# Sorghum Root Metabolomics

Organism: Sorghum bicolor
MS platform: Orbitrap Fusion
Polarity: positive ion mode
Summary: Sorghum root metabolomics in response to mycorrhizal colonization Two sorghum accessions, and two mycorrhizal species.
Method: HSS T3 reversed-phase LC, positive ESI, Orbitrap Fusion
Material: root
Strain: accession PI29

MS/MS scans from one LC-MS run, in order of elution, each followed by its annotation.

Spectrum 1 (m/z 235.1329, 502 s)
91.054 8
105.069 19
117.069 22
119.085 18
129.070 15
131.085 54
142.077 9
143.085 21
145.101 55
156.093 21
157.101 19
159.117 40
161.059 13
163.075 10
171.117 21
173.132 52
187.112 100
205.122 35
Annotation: Ion C14H19O3+, likely [M+H]+ of C14H18O3; structure open.
Fragment ions: m/z 91.054 C7H7+ (C7H12O3 lost) | m/z 105.069 C8H9+ (C6H10O3 lost) | m/z 117.069 C9H9+ (C5H10O3 lost) | m/z 119.085 C9H11+ (C5H8O3 lost) | m/z 129.070 C10H9+ (C4H10O3 lost) | m/z 131.085 C10H11+ (C4H8O3 lost) | m/z 143.085 C11H11+ (C3H8O3 lost) | m/z 145.101 C11H13+ (C3H6O3 lost) | m/z 156.093 C12H12+• | m/z 157.101 C12H13+ (C2H6O3 lost) | m/z 159.117 C12H15+ (C2H4O3 lost) | m/z 161.059 C10H9O2+ (C4H10O lost) | m/z 163.075 C10H11O2+ (C4H8O lost) | m/z 171.117 C13H15+ (CH2O2 + H2O lost) | m/z 173.132 C13H17+ (CH2O3 lost) | m/z 187.112 C13H15O+ (CH4O2 lost) | m/z 205.122 C13H17O2+ (CH2O lost)
Ranked candidates for C14H18O3 [M+H]+: 0.11 Pterosin G, Cc1cc2c(c(C)c1CCO)C(=O)C(CO)C2 | 0.04 CC1=CC2CC(C)(C)C(O)C2C2=C1COC2=O | 0.85 none of these

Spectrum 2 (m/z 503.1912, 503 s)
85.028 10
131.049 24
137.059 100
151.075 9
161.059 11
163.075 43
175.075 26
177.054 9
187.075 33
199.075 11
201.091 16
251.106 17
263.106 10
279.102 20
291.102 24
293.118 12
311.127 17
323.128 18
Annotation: The ion is C26H31O10+.
Fragment ions: m/z 85.028 C4H5O2+ | m/z 131.049 C9H7O+ | m/z 137.059 C8H9O2+ | m/z 151.075 C9H11O2+ | m/z 161.059 C10H9O2+ | m/z 163.075 C10H11O2+ | m/z 175.075 C11H11O2+ | m/z 177.054 C10H9O3+ | m/z 187.075 C12H11O2+ | m/z 199.075 C13H11O2+ | m/z 201.091 C13H13O2+ | m/z 251.106 C17H15O2+ | m/z 263.106 C18H15O2+ | m/z 279.102 C18H15O3+ | m/z 311.127 C19H19O4+ (C7H12O6 lost)

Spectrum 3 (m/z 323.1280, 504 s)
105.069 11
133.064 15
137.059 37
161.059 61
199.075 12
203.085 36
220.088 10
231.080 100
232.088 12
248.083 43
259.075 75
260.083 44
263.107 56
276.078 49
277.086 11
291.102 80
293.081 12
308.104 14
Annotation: The ion is C20H19O4+.
Fragment ions: m/z 105.069 C8H9+ | m/z 133.064 C9H9O+ (C11H10O3 lost) | m/z 137.059 C8H9O2+ (C12H10O2 lost) | m/z 161.059 C10H9O2+ (C10H10O2 lost) | m/z 199.075 C13H11O2+ (C7H8O2 lost) | m/z 203.085 C16H11+ (C4H8O4 lost) | m/z 231.080 C17H11O+ (C3H8O3 lost) | m/z 232.088 C17H12O+• | m/z 248.083 C17H12O2+• | m/z 259.075 C18H11O2+ (C2H8O2 lost) | m/z 260.083 C18H12O2+• | m/z 263.107 C18H15O2+ (C2H4O2 lost) | m/z 276.078 C18H12O3+• | m/z 277.086 C18H13O3+ (C2H6O lost) | m/z 291.102 C19H15O3+ (CH4O lost) | m/z 293.081 C18H13O4+ (C2H6 lost)

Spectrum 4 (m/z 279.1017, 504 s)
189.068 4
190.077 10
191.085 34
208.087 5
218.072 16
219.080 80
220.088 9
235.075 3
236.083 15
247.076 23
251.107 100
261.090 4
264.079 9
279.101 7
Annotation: The ion is C18H15O3+.
Fragment ions: m/z 191.085 C15H11+ (C3H4O3 lost) | m/z 218.072 C16H10O+• | m/z 219.080 C16H11O+ (C2H4O2 lost) | m/z 236.083 C16H12O2+• | m/z 251.107 C17H15O2+ (CO lost) | m/z 261.090 C18H13O2+ (H2O lost) | m/z 279.101 C18H15O3+ precursor

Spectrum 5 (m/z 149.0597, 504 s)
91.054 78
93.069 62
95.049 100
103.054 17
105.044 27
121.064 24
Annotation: The ion is C9H9O2+.
Fragment ions: m/z 91.054 C7H7+ (C2H2O2 lost) | m/z 93.069 C7H9+ (C2O2 lost) | m/z 95.049 C6H7O+ (C3H2O lost) | m/z 103.054 C8H7+ (CH2O2 lost) | m/z 121.064 C8H9O+ (CO lost)

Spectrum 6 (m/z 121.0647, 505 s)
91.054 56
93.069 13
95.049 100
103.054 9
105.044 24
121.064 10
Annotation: The ion is C8H9O+.
Fragment ions: m/z 91.054 C7H7+ (CH2O lost) | m/z 93.069 C7H9+ (CO lost) | m/z 95.049 C6H7O+ (C2H2 lost) | m/z 103.054 C8H7+ (H2O lost) | m/z 121.064 C8H9O+ precursor

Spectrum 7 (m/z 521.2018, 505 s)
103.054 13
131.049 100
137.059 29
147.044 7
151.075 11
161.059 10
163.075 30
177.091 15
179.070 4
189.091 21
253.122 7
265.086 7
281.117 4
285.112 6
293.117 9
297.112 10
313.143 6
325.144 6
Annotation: The ion is C26H33O11+.
Fragment ions: m/z 103.054 C8H7+ | m/z 131.049 C9H7O+ | m/z 137.059 C8H9O2+ | m/z 147.044 C9H7O2+ | m/z 151.075 C9H11O2+ | m/z 161.059 C10H9O2+ | m/z 163.075 C10H11O2+ | m/z 177.091 C11H13O2+ | m/z 189.091 C12H13O2+ | m/z 253.122 C17H17O2+ | m/z 285.112 C17H17O4+ | m/z 297.112 C18H17O4+ | m/z 313.143 C19H21O4+

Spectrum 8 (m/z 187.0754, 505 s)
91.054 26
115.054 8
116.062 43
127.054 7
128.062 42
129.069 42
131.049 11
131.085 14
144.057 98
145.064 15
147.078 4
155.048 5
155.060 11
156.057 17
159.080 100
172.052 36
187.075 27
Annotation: The ion is C12H11O2+.
Fragment ions: m/z 91.054 C7H7+ (C5H4O2 lost) | m/z 115.054 C9H7+ (C3H4O2 lost) | m/z 116.062 C9H8+• | m/z 127.054 C10H7+ (C2H4O2 lost) | m/z 128.062 C10H8+• | m/z 129.069 C10H9+ (C2H2O2 lost) | m/z 131.049 C9H7O+ (C3H4O lost) | m/z 131.085 C10H11+ (C2O2 lost) | m/z 144.057 C10H8O+• | m/z 145.064 C10H9O+ (C2H2O lost) | m/z 155.048 C11H7O+ (CH4O lost) | m/z 156.057 C11H8O+• | m/z 159.080 C11H11O+ (CO lost) | m/z 172.052 C11H8O2+• | m/z 187.075 C12H11O2+ precursor

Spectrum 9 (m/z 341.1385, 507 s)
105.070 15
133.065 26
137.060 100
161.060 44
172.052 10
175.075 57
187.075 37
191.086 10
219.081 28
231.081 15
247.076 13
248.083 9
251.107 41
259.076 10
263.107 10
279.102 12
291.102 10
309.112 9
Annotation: The ion is C20H21O5+.
Fragment ions: m/z 105.070 C8H9+ | m/z 133.065 C9H9O+ | m/z 137.060 C8H9O2+ | m/z 161.060 C10H9O2+ (C10H12O3 lost) | m/z 172.052 C11H8O2+• | m/z 175.075 C11H11O2+ (C9H10O3 lost) | m/z 187.075 C12H11O2+ (C8H10O3 lost) | m/z 191.086 C15H11+ (C5H10O5 lost) | m/z 219.081 C16H11O+ (C4H10O4 lost) | m/z 231.081 C17H11O+ (C3H10O4 lost)
Ranked candidates for C20H22O6 [M+H-H2O]+: 0.09 Dehydrodiconiferyl alcohol, COc1cc(C2Oc3c(OC)cc(C=CCO)cc3C2CO)ccc1O | 0.03 COc1cc(C2Oc3cc(C=CCO)cc(OC)c3C2CO)ccc1O | 0.88 none of these

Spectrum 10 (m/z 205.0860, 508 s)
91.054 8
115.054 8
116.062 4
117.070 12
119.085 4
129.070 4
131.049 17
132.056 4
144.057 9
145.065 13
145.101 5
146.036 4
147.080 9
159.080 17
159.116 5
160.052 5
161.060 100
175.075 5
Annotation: The ion is C12H13O3+.
Fragment ions: m/z 91.054 C7H7+ (C5H6O3 lost) | m/z 115.054 C9H7+ (C3H6O3 lost) | m/z 117.070 C9H9+ (C3H4O3 lost) | m/z 131.049 C9H7O+ (C3H6O2 lost) | m/z 145.065 C10H9O+ (C2H4O2 lost) | m/z 147.080 C10H11O+ (C2H2O2 lost) | m/z 159.080 C11H11O+ (CH2O2 lost) | m/z 161.060 C10H9O2+ (C2H4O lost) | m/z 175.075 C11H11O2+ (CH2O lost)

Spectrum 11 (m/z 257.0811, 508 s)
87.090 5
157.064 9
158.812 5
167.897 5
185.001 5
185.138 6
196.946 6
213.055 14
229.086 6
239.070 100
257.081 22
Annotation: The ion is C15H13O4+.
Fragment ions: m/z 157.064 C11H9O+ (C4H4O3 lost) | m/z 213.055 C13H9O3+ (C2H4O lost) | m/z 229.086 C14H13O3+ (CO lost) | m/z 239.070 C15H11O3+ (H2O lost) | m/z 257.081 C15H13O4+ precursor

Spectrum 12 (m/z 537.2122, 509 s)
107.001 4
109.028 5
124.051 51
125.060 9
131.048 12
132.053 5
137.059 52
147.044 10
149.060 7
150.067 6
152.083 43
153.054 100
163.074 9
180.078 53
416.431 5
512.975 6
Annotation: The ion is best explained as C30H33O9+.
Fragment ions: m/z 109.028 C6H5O2+ | m/z 124.051 C7H8O2+• | m/z 125.060 C7H9O2+ | m/z 131.048 C9H7O+ | m/z 137.059 C8H9O2+ | m/z 147.044 C9H7O2+ | m/z 149.060 C9H9O2+ | m/z 152.083 C9H12O2+• | m/z 153.054 C8H9O3+ | m/z 163.074 C10H11O2+ | m/z 180.078 C10H12O3+•

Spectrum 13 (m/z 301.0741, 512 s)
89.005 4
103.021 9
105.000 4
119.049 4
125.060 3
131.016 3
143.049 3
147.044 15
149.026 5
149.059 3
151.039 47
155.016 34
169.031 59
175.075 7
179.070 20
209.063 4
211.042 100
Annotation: Ion C13H17O6S+, likely [M+H]+ of C13H16O6S; structure open.
Fragment ions: m/z 89.005 C3H5OS+ | m/z 103.021 C4H7OS+ (C9H10O5 lost) | m/z 105.000 C3H5O2S+ (C10H12O4 lost) | m/z 119.049 C8H7O+ (C5H10O5S lost) | m/z 147.044 C9H7O2+ (C4H10O4S lost) | m/z 149.026 C5H9O3S+ (C8H8O3 lost) | m/z 151.039 C8H7O3+ (C5H10O3S lost) | m/z 155.016 C7H7O2S+ (C6H10O4 lost) | m/z 169.031 C8H9O2S+ (C5H8O4 lost) | m/z 175.075 C11H11O2+ (C2H6O4S lost) | m/z 179.070 C10H11O3+ (C3H6O3S lost) | m/z 211.042 C10H11O3S+ (C3H6O3 lost)
Ranked candidates for C13H16O6S [M+H]+: 0.22 COc1cc(C(=O)CCSCC(O)C(=O)O)ccc1O (in silico) | 0.78 none of these

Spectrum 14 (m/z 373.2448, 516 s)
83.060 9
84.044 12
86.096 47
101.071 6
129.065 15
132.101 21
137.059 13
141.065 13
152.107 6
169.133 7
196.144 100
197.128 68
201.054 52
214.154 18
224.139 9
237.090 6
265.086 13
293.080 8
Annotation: Ion C17H33N4O5+, likely [M+H]+ of C17H32N4O5; structure open.
Fragment ions: m/z 83.060 C4H7N2+ | m/z 84.044 C4H6NO+ | m/z 86.096 C5H12N+ | m/z 101.071 C4H9N2O+ | m/z 129.065 C5H9N2O2+ | m/z 132.101 C6H14NO2+ | m/z 137.059 C8H9O2+ | m/z 141.065 C6H9N2O2+ | m/z 152.107 C9H14NO+ | m/z 169.133 C9H17N2O+ | m/z 196.144 C10H18N3O+ (C7H15NO4 lost) | m/z 197.128 C10H17N2O2+ (C7H16N2O3 lost) | m/z 201.054 C12H9O3+ (C5H24N4O2 lost) | m/z 214.154 C10H20N3O2+ (C7H13NO3 lost) | m/z 224.139 C11H18N3O2+ (C6H15NO3 lost)

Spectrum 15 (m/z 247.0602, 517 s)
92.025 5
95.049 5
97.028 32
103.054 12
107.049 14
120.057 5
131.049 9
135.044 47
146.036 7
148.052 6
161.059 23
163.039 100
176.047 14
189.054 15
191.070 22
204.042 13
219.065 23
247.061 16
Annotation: The ion is C13H11O5+.
Fragment ions: m/z 95.049 C6H7O+ (C7H4O4 lost) | m/z 97.028 C5H5O2+ (C8H6O3 lost) | m/z 103.054 C8H7+ (C5H4O5 lost) | m/z 107.049 C7H7O+ (C6H4O4 lost) | m/z 131.049 C9H7O+ (C4H4O4 lost) | m/z 135.044 C8H7O2+ (C5H4O3 lost) | m/z 161.059 C10H9O2+ (C3H2O3 lost) | m/z 163.039 C9H7O3+ (C4H4O2 lost) | m/z 176.047 C10H8O3+• | m/z 189.054 C11H9O3+ (C2H2O2 lost) | m/z 191.070 C11H11O3+ (C2O2 lost) | m/z 204.042 C11H8O4+• | m/z 219.065 C12H11O4+ (CO lost) | m/z 247.061 C13H11O5+ precursor

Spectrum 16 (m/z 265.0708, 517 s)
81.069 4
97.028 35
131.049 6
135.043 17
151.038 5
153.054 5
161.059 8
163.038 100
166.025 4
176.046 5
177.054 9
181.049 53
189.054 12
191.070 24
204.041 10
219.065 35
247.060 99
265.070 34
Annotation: The ion is C13H13O6+.
Fragment ions: m/z 81.069 C6H9+ (C7H4O6 lost) | m/z 97.028 C5H5O2+ (C8H8O4 lost) | m/z 131.049 C9H7O+ (C4H6O5 lost) | m/z 135.043 C8H7O2+ (C5H6O4 lost) | m/z 151.038 C8H7O3+ (C5H6O3 lost) | m/z 153.054 C8H9O3+ (C5H4O3 lost) | m/z 161.059 C10H9O2+ (C3H4O4 lost) | m/z 163.038 C9H7O3+ (C4H6O3 lost) | m/z 177.054 C10H9O3+ (C3H4O3 lost) | m/z 181.049 C9H9O4+ (C4H4O2 lost) | m/z 189.054 C11H9O3+ (C2H4O3 lost) | m/z 191.070 C11H11O3+ (C2H2O3 lost) | m/z 204.041 C11H8O4+• | m/z 219.065 C12H11O4+ (CH2O2 lost) | m/z 247.060 C13H11O5+ (H2O lost) | m/z 265.070 C13H13O6+ precursor

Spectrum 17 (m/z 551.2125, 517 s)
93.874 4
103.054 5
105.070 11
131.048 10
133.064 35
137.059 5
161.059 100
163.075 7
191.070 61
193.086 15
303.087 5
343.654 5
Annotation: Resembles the [M+H-H2O]+ spectrum of a known compound (COc1ccc(C(OC2OC(CO)C(O)C(O)C2O)C(CO)Oc2ccc(C=CCO)cc2OC)cc1O, m/z 521.2017); the precursor differs by +CH2O. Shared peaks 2, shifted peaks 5. That gives C27H35O12+. The formula is firmer than the structure.
Fragment ions: m/z 103.054 C8H7+ | m/z 105.070 C8H9+ | m/z 131.048 C9H7O+ | m/z 133.064 C9H9O+ | m/z 137.059 C8H9O2+ | m/z 161.059 C10H9O2+ | m/z 163.075 C10H11O2+ | m/z 191.070 C11H11O3+ | m/z 193.086 C11H13O3+

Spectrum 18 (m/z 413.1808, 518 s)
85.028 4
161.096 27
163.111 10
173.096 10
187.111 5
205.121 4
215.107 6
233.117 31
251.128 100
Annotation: Ion C20H29O9+, likely [M+H]+ of C20H28O9; structure open.
Fragment ions: m/z 85.028 C4H5O2+ | m/z 161.096 C11H13O+ | m/z 163.111 C11H15O+ | m/z 173.096 C12H13O+ | m/z 187.111 C13H15O+ | m/z 215.107 C14H15O2+ (C6H14O7 lost) | m/z 233.117 C14H17O3+ (C6H12O6 lost) | m/z 251.128 C14H19O4+ (C6H10O5 lost)

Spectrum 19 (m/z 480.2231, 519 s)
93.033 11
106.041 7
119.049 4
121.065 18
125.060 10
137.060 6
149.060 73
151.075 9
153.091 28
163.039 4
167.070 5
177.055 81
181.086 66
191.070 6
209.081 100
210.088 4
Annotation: Ion C24H34NO9+, likely [M+NH4]+ of C24H30O9; structure open.
Fragment ions: m/z 93.033 C6H5O+ | m/z 121.065 C8H9O+ | m/z 125.060 C7H9O2+ | m/z 137.060 C8H9O2+ | m/z 149.060 C9H9O2+ | m/z 151.075 C9H11O2+ | m/z 153.091 C9H13O2+ | m/z 163.039 C9H7O3+ | m/z 167.070 C9H11O3+ | m/z 177.055 C10H9O3+ | m/z 181.086 C10H13O3+ | m/z 191.070 C11H11O3+ | m/z 209.081 C11H13O4+

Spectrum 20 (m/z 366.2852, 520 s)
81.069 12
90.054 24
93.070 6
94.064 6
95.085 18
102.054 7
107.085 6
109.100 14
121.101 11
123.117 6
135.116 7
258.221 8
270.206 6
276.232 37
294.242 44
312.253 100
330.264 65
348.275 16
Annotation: The ion is C18H40NO6+.
Fragment ions: m/z 81.069 C6H9+ | m/z 90.054 C3H8NO2+ | m/z 93.070 C7H9+ | m/z 94.064 C6H8N+ | m/z 95.085 C7H11+ | m/z 102.054 C4H8NO2+ | m/z 107.085 C8H11+ | m/z 109.100 C8H13+ | m/z 121.101 C9H13+ | m/z 123.117 C9H15+ | m/z 135.116 C10H15+ | m/z 270.206 C15H28NO3+ (C3H12O3 lost) | m/z 276.232 C18H30NO+ (H10O5 lost) | m/z 294.242 C18H32NO2+ (H8O4 lost) | m/z 312.253 C18H34NO3+ (3 H2O lost) | m/z 330.264 C18H36NO4+ (2 H2O lost)

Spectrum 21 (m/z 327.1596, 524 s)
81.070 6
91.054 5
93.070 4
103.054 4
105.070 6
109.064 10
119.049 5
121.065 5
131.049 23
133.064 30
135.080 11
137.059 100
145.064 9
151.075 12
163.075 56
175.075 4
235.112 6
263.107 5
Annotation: The ion is C20H23O4+.
Fragment ions: m/z 81.070 C6H9+ | m/z 91.054 C7H7+ | m/z 103.054 C8H7+ | m/z 105.070 C8H9+ | m/z 109.064 C7H9O+ | m/z 119.049 C8H7O+ | m/z 121.065 C8H9O+ | m/z 131.049 C9H7O+ (C11H16O3 lost) | m/z 133.064 C9H9O+ (C11H14O3 lost) | m/z 135.080 C9H11O+ (C11H12O3 lost) | m/z 137.059 C8H9O2+ (C12H14O2 lost) | m/z 145.064 C10H9O+ (C10H14O3 lost) | m/z 151.075 C9H11O2+ (C11H12O2 lost) | m/z 163.075 C10H11O2+ (C10H12O2 lost) | m/z 175.075 C11H11O2+ (C9H12O2 lost) | m/z 235.112 C17H15O+ (C3H8O3 lost)
Ranked candidates: 0.30 Secoisolariciresinol, COc1cc(CC(CO)C(CO)Cc2ccc(O)c(OC)c2)ccc1O as [M+H-2H2O]+ | 0.03 COc1ccc2c(c1)CC(C1COc3ccc(OC)cc3C1)CO2 as [M+H]+ | 0.67 none of these

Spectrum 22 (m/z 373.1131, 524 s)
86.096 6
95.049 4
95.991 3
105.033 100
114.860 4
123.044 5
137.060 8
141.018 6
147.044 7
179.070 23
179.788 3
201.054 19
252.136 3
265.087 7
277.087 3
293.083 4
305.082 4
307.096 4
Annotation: Tentative: 6-(3-benzoyloxy-2-hydroxypropoxy)-3,4,5-trihydroxyoxane-2-carboxylic acid (C16H20O10, [M+H]+), O=C(OCC(O)COC1OC(C(=O)O)C(O)C(O)C1O)c1ccccc1, or a close isomer. Belongs to Organooxygen compounds.
Fragment ions: m/z 95.049 C6H7O+ | m/z 105.033 C7H5O+ | m/z 123.044 C7H7O2+ | m/z 141.018 C6H5O4+ | m/z 179.070 C10H11O3+ (C6H10O7 lost) | m/z 201.054 C12H9O3+ (C4H12O7 lost)

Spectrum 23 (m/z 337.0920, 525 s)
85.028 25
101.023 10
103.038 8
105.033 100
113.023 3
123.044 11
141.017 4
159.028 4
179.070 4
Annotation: Best ion formula, uncertain: C16H17O8+.
Fragment ions: m/z 85.028 C4H5O2+ | m/z 101.023 C4H5O3+ | m/z 103.038 C4H7O3+ | m/z 105.033 C7H5O+ | m/z 123.044 C7H7O2+ | m/z 141.017 C6H5O4+ (C10H12O4 lost) | m/z 179.070 C10H11O3+ (C6H6O5 lost)

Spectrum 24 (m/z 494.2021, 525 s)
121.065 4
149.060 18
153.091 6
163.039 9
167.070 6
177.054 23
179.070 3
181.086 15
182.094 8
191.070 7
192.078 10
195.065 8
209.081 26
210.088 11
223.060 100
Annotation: Ion C24H32NO10+, likely [M+NH4]+ of C24H28O10; structure open.
Fragment ions: m/z 121.065 C8H9O+ | m/z 149.060 C9H9O2+ | m/z 153.091 C9H13O2+ | m/z 163.039 C9H7O3+ | m/z 167.070 C9H11O3+ | m/z 177.054 C10H9O3+ | m/z 181.086 C10H13O3+ | m/z 191.070 C11H11O3+ | m/z 195.065 C10H11O4+ | m/z 209.081 C11H13O4+ | m/z 210.088 C11H14O4+• | m/z 223.060 C11H11O5+
Ranked candidates for C24H28O10 [M+NH4]+: 0.08 COc1cc(C(=O)C(COC(C)=O)Oc2c(OC)cc(C)cc2OC)cc(OC)c1OC(C)=O | 0.04 COc1cc(C(OC(C)=O)C(C)Oc2c(OC)cc(C=CC(=O)O)cc2OC)cc(OC)c1O (in silico) | 0.88 none of these

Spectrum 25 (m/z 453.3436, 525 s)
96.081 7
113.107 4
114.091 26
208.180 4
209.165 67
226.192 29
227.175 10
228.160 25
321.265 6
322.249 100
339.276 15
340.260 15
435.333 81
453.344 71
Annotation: The ion is C24H45N4O4+. Likely class: Lactams.
Fragment ions: m/z 96.081 C6H10N+ | m/z 113.107 C6H13N2+ | m/z 114.091 C6H12NO+ | m/z 209.165 C12H21N2O+ | m/z 227.175 C12H23N2O2+ | m/z 322.249 C20H34O3+• | m/z 453.344 C24H45N4O4+ precursor

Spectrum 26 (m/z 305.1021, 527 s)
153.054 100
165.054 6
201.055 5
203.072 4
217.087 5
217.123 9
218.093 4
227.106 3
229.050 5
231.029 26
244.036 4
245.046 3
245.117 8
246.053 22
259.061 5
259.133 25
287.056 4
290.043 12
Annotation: The ion is C16H17O6+.
Fragment ions: m/z 153.054 C8H9O3+ (C8H8O3 lost) | m/z 165.054 C9H9O3+ (C7H8O3 lost) | m/z 229.050 C13H9O4+ (C3H8O2 lost)

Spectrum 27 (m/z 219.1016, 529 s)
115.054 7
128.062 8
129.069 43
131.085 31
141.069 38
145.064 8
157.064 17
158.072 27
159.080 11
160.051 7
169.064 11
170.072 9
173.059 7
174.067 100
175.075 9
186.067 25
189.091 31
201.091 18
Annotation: The ion is C13H15O3+.
Fragment ions: m/z 115.054 C9H7+ (C4H8O3 lost) | m/z 129.069 C10H9+ (C3H6O3 lost) | m/z 131.085 C10H11+ (C3H4O3 lost) | m/z 141.069 C11H9+ (C2H6O3 lost) | m/z 145.064 C10H9O+ (C3H6O2 lost) | m/z 157.064 C11H9O+ (C2H6O2 lost) | m/z 158.072 C11H10O+• | m/z 159.080 C11H11O+ (C2H4O2 lost) | m/z 169.064 C12H9O+ (CH6O2 lost) | m/z 173.059 C11H9O2+ (C2H6O lost) | m/z 174.067 C11H10O2+• | m/z 175.075 C11H11O2+ (C2H4O lost) | m/z 186.067 C12H10O2+• | m/z 189.091 C12H13O2+ (CH2O lost) | m/z 201.091 C13H13O2+ (H2O lost)

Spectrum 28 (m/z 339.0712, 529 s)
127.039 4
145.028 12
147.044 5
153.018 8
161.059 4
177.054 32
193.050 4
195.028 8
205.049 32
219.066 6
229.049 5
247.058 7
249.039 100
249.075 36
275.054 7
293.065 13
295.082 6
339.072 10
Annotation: Ion C15H15O9+, likely [M+H]+ of C15H14O9; structure open.
Fragment ions: m/z 145.028 C9H5O2+ (C6H10O7 lost) | m/z 147.044 C9H7O2+ (C6H8O7 lost) | m/z 153.018 C7H5O4+ (C8H10O5 lost) | m/z 161.059 C10H9O2+ (C5H6O7 lost) | m/z 177.054 C10H9O3+ (C5H6O6 lost) | m/z 195.028 C9H7O5+ (C6H8O4 lost) | m/z 205.049 C11H9O4+ (C4H6O5 lost) | m/z 229.049 C13H9O4+ (C2H6O5 lost) | m/z 247.058 C13H11O5+ (C2H4O4 lost) | m/z 249.039 C12H9O6+ (C3H6O3 lost) | m/z 249.075 C13H13O5+ (C2H2O4 lost) | m/z 275.054 C14H11O6+ (CH2O2 + H2O lost) | m/z 293.065 C14H13O7+ (CH2O2 lost) | m/z 339.072 C15H15O9+ precursor

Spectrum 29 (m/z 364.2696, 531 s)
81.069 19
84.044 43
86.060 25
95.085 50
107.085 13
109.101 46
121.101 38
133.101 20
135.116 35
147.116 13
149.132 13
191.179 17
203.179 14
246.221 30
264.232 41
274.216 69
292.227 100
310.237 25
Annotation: Ion C18H38NO6+, likely [M+H]+ of C18H37NO6; structure open.
Fragment ions: m/z 81.069 C6H9+ | m/z 84.044 C4H6NO+ | m/z 86.060 C4H8NO+ | m/z 95.085 C7H11+ | m/z 107.085 C8H11+ | m/z 109.101 C8H13+ | m/z 121.101 C9H13+ | m/z 133.101 C10H13+ | m/z 135.116 C10H15+ | m/z 147.116 C11H15+ | m/z 149.132 C11H17+ | m/z 191.179 C14H23+ (C4H15NO6 lost) | m/z 203.179 C15H23+ (C3H15NO6 lost) | m/z 246.221 C17H28N+ (CH10O6 lost) | m/z 264.232 C17H30NO+ (CH8O5 lost) | m/z 274.216 C18H28NO+ (H10O5 lost) | m/z 292.227 C18H30NO2+ (H8O4 lost) | m/z 310.237 C18H32NO3+ (3 H2O lost)
Ranked candidates for C18H37NO6 [M+H]+: 0.23 OCCCC(O)CCCCCCCCC(O)C1NC(CO)C(O)C1O | 0.06 OCCCCC(O)CCCCCCCC(O)C1NC(CO)C(O)C1O (in silico) | 0.04 OCCCC(O)C(O)CCCCCCCCC1NC(CO)C(O)C1O | 0.67 none of these
